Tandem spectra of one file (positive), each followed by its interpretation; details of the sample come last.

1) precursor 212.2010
86.0969|999 (C5H12N+)
100.1130|542 (C6H14N+)
123.1297|97
138.1618|31
140.1379|56
141.1237|390
141.9518|21
153.1374|196
155.1661|44
168.2048|20
169.1549|21
170.1445|62
194.2209|151
195.2259|65
Composition C13H26NO+; not identified further. Confidence 0.93. Eluted at 33.9 min.

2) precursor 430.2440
115.0392|38
123.1171|182 (C9H15+)
159.0656|64 (C7H11O4+)
176.0923|56 (C7H14NO4+)
216.1235|999 (C10H18NO4+)
242.1393|51 (C12H20NO4+)
298.2019|20
430.2449|256 (precursor)
Composition C21H36NO8+; not identified further. Class: Carboxylic acids and derivatives. Confidence 0.99. Eluted at 3.8 min.

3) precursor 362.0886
99.0441|12
113.0598|50 (C6H9O2+)
127.0392|16
185.0812|25 (C9H13O4+)
207.0632|306 (C9H12NaO4+)
265.1051|586 (C12H18NaO5+ (loss of H3NO3S))
282.1320|39 (C12H21NNaO5+ (loss of SO3))
362.0887|999 (precursor)
Putatively topiramate (C12H21NO8S, [M+Na]+): CC1(C)OC2COC3(COS(N)(=O)=O)OC(C)(C)OC3C2O1 No standard was run, so an isomer is possible. Compound class: Dioxolopyrans. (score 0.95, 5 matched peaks). Eluted at 2.8 min.

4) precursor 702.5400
131.0705|51 (C6H11O3+)
133.0861|999 (C6H13O3+)
175.0971|34
177.1123|354 (C8H17O4+)
184.0739|23
221.1386|63 (C10H21O5+)
265.1641|21
459.2810|26
503.3073|112 (C22H47O12+)
Ion C35H76NO12+, likely [M+NH4]+ of C35H72O12; structure open. Class: Organooxygen compounds. Confidence 0.95. Eluted at 7.3 min.
Ranked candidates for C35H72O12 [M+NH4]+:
  CCCCCCCCCCCCCOCCOCCOCCOCCOCCOCCOCCOCCOCCOCCOCCO, p=26%
  CC(C)CCCCCCCCCCOCCOCCOCCOCCOCCOCCOCCOCCOCCOCCOCCO, p=11%
  not listed, p=63%

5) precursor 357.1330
99.0438|24 (C5H7O2+)
113.0599|31
119.0606|101
120.0636|32
127.0392|198 (C6H7O3+)
149.0588|30
152.1074|62
157.0133|26
163.0397|25
167.0704|107 (C9H11O3+)
184.0972|476 (C9H14NO3+)
185.0811|224 (C9H13O4+)
197.0781|23
204.0336|26
206.0123|88
209.0788|44
224.0228|189 (C6H10NO6S+)
237.0397|24
238.0307|118
250.1557|56
251.1592|25
264.0543|999 (C9H14NO6S+ (loss of C3H11NO2))
282.0652|87 (C9H16NO7S+ (loss of C3H9NO))
286.1321|106
294.1258|33
321.1092|66
322.0920|28
323.1150|31
Formula C12H21NO8S, ion [M+NH4]+. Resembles topiramate (CC1(C)OC2COC3(COS(N)(=O)=O)OC(C)(C)OC3C2O1) but not peak for peak; possibly an isomer. Class: Organoheterocyclic compounds > Dioxolopyrans. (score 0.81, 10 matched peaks). Eluted at 3.3 min.

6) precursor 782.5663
146.9821|999 (C2H5NaO4P+)
265.2534|28
441.2385|24
467.2542|61 (C23H41NaO6P+)
577.5207|567 (C37H69O4+)
599.5027|880
723.4956|286 (C39H73NaO8P+ (loss of C3H9N))
782.5698|109 (precursor)
Composition C42H82NNaO8P+; not identified further. Class: Glycerophospholipids. Confidence 0.97. Eluted at 20.3 min.

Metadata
MS platform: LTQ Velos ETD
Study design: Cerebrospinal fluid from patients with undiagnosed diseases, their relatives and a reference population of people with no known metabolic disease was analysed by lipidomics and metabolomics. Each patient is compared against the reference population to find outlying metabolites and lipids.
Method: LC-MS/MS lipidomics, positive mode
Run type: pooled QC
Dataset: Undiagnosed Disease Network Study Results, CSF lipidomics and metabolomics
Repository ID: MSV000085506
